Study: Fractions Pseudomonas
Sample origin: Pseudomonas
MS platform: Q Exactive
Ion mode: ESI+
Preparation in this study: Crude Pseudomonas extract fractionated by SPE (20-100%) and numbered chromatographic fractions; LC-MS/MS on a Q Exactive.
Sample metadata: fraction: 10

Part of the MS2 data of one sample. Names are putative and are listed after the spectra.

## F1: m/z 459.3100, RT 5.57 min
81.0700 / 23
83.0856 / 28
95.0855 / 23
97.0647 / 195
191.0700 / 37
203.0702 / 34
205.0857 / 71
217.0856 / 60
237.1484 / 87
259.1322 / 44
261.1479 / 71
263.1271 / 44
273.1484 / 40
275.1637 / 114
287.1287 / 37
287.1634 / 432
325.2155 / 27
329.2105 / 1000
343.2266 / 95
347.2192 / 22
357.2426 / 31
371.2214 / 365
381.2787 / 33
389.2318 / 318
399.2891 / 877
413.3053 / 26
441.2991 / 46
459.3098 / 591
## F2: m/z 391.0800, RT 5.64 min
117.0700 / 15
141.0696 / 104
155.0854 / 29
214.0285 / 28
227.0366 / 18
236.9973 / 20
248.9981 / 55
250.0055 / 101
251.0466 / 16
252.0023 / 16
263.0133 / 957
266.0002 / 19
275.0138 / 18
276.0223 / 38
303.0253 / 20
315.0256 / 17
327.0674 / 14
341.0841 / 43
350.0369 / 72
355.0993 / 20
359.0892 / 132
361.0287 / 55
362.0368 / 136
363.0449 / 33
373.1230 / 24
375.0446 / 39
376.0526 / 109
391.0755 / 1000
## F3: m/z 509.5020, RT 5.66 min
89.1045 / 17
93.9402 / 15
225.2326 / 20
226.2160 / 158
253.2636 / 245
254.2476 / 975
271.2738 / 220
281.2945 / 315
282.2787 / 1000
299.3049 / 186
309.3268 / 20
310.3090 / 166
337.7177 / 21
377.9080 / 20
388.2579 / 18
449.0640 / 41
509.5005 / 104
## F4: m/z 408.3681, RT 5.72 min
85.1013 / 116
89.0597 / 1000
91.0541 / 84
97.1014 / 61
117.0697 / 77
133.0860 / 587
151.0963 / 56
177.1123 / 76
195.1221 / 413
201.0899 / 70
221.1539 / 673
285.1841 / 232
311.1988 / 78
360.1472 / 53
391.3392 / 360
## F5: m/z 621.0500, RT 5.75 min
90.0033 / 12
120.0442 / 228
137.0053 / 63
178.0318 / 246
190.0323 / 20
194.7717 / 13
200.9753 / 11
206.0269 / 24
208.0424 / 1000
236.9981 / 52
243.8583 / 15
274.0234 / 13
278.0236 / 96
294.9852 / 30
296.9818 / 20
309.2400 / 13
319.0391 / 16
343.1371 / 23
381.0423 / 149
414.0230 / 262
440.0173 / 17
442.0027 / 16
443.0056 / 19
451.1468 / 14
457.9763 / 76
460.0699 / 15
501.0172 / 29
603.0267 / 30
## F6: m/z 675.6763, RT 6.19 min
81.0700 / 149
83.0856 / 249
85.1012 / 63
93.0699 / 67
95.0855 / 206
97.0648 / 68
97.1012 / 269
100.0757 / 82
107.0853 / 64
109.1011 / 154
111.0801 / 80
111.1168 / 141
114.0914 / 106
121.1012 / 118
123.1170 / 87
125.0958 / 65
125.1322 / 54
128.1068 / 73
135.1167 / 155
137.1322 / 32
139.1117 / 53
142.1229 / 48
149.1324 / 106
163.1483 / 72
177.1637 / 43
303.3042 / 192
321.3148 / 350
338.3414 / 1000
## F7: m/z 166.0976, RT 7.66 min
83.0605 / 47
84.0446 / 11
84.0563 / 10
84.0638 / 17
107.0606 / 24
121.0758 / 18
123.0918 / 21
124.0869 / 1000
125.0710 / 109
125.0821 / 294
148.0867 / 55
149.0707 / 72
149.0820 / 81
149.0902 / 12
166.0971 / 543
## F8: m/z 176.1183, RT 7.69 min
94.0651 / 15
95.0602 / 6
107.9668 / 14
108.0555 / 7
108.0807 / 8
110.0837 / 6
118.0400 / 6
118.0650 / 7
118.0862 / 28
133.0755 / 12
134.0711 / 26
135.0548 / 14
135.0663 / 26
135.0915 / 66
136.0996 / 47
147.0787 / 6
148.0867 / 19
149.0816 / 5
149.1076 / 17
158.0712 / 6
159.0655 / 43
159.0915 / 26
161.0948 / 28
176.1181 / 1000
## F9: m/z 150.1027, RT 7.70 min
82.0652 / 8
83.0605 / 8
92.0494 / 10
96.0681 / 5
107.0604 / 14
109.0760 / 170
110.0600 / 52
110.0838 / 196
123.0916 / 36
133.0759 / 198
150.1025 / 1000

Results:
F1 (459.3100): Best ion formula, uncertain: C28H43O5+.
Assigned peaks: m/z 97.0647 C6H9O+; m/z 205.0857 C12H13O3+; m/z 217.0856 C13H13O3+; m/z 237.1484 C14H21O3+; m/z 259.1322 C16H19O3+; m/z 261.1479 C16H21O3+ (loss of C12H22O2); m/z 263.1271 C15H19O4+ (loss of C13H24O); m/z 273.1484 C17H21O3+ (loss of C11H22O2); m/z 275.1637 C17H23O3+ (loss of C11H20O2); m/z 287.1634 C18H23O3+ (loss of C10H20O2); m/z 329.2105 C21H29O3+ (loss of C7H14O2); m/z 343.2266 C22H31O3+ (loss of C6H12O2); m/z 371.2214 C23H31O4+ (loss of C5H12O); m/z 389.2318 C23H33O5+ (loss of C5H10); m/z 399.2891 C26H39O3+ (loss of C2H4O2); m/z 441.2991 C28H41O4+ (loss of H2O); m/z 459.3098 precursor
F2 (391.0800): No annotation.
F3 (509.5020): Ion C32H65N2O2+, likely [M+H]+ of C32H64N2O2; structure open.
Possible structures for C32H64N2O2 [M+H]+ (probability): N-[2-(tetradecanoylamino)ethyl]hexadecanamide, CCCCCCCCCCCCCCCC(=O)NCCNC(=O)CCCCCCCCCCCCC (0.50); other (0.50)
Assigned peaks: m/z 226.2160 C14H28NO+; m/z 253.2636 C16H33N2+; m/z 254.2476 C16H32NO+; m/z 271.2738 C16H35N2O+; m/z 281.2945 C18H37N2+; m/z 282.2787 C18H36NO+; m/z 299.3049 C18H39N2O+; m/z 310.3090 C20H40NO+ (loss of C12H25NO); m/z 509.5005 precursor
F4 (408.3681): Ion C22H50NO5+, likely [M+NH4]+ of C22H46O5; structure open. Likely class: Organooxygen compounds.
Possible structures for C22H46O5 [M+NH4]+ (probability): 2-[2-[2-(2-tetradecoxyethoxy)ethoxy]ethoxy]ethanol, CCCCCCCCCCCCCCOCCOCCOCCOCCO (0.49); CCCCCCCCCCC(C)CCOCCOCCOCCOCCO (in silico) (0.03); other (0.48)
Assigned peaks: m/z 85.1013 C6H13+; m/z 91.0541 C7H7+; m/z 97.1014 C7H13+; m/z 117.0697 C9H9+; m/z 151.0963 C6H15O4+; m/z 195.1221 C8H19O5+
F5 (621.0500): Unassigned.
F6 (675.6763): Ion formula C44H87N2O2+; adduct and structure open. Likely class: Fatty Acyls. Confidence 0.99.
Assigned peaks: m/z 81.0700 C6H9+; m/z 83.0856 C6H11+; m/z 85.1012 C6H13+; m/z 93.0699 C7H9+; m/z 95.0855 C7H11+; m/z 97.0648 C6H9O+; m/z 97.1012 C7H13+; m/z 100.0757 C5H10NO+; m/z 107.0853 C8H11+; m/z 109.1011 C8H13+; m/z 111.0801 C7H11O+; m/z 111.1168 C8H15+; m/z 114.0914 C6H12NO+; m/z 121.1012 C9H13+; m/z 123.1170 C9H15+; m/z 125.0958 C8H13O+; m/z 125.1322 C9H17+; m/z 128.1068 C7H14NO+; m/z 135.1167 C10H15+; m/z 139.1117 C9H15O+; m/z 142.1229 C8H16NO+; m/z 149.1324 C11H17+; m/z 163.1483 C12H19+; m/z 177.1637 C13H21+; m/z 303.3042 C22H39+; m/z 321.3148 C22H41O+; m/z 338.3414 C22H44NO+
F7 (166.0976): Ion formula C8H12N3O+; adduct and structure open. Confidence 0.99.
Assigned peaks: m/z 83.0605 C4H7N2+ (loss of C4H5NO); m/z 124.0869 C6H10N3+ (loss of C2H2O); m/z 125.0710 C6H9N2O+ (loss of C2H3N); m/z 148.0867 C8H10N3+ (loss of H2O); m/z 149.0707 C8H9N2O+ (loss of NH3); m/z 166.0971 precursor
F8 (176.1183): Ion formula C10H14N3+; adduct and structure open.
Assigned peaks: m/z 94.0651 C6H8N+ (loss of C4H6N2); m/z 95.0602 C5H7N2+ (loss of C5H7N); m/z 108.0555 C5H6N3+ (loss of C5H8); m/z 108.0807 C7H10N+ (loss of C3H4N2); m/z 118.0400 C6H4N3+ (loss of C4H10); m/z 118.0650 C8H8N+ (loss of C2H6N2); m/z 133.0755 C8H9N2+ (loss of C2H5N); m/z 134.0711 C7H8N3+ (loss of C3H6); m/z 135.0915 C8H11N2+ (loss of C2H3N); m/z 136.0996 C8H12N2+•; m/z 148.0867 C8H10N3+ (loss of C2H4); m/z 149.1076 C9H13N2+ (loss of HCN); m/z 159.0915 C10H11N2+ (loss of NH3); m/z 161.0948 C9H11N3+•; m/z 176.1181 precursor
F9 (150.1027): Ion formula C8H12N3+; adduct and structure open.
Assigned peaks: m/z 82.0652 C5H8N+ (loss of C3H4N2); m/z 92.0494 C6H6N+ (loss of C2H6N2); m/z 107.0604 C6H7N2+ (loss of C2H5N); m/z 109.0760 C6H9N2+ (loss of C2H3N); m/z 123.0916 C7H11N2+ (loss of HCN); m/z 133.0759 C8H9N2+ (loss of NH3); m/z 150.1025 precursor
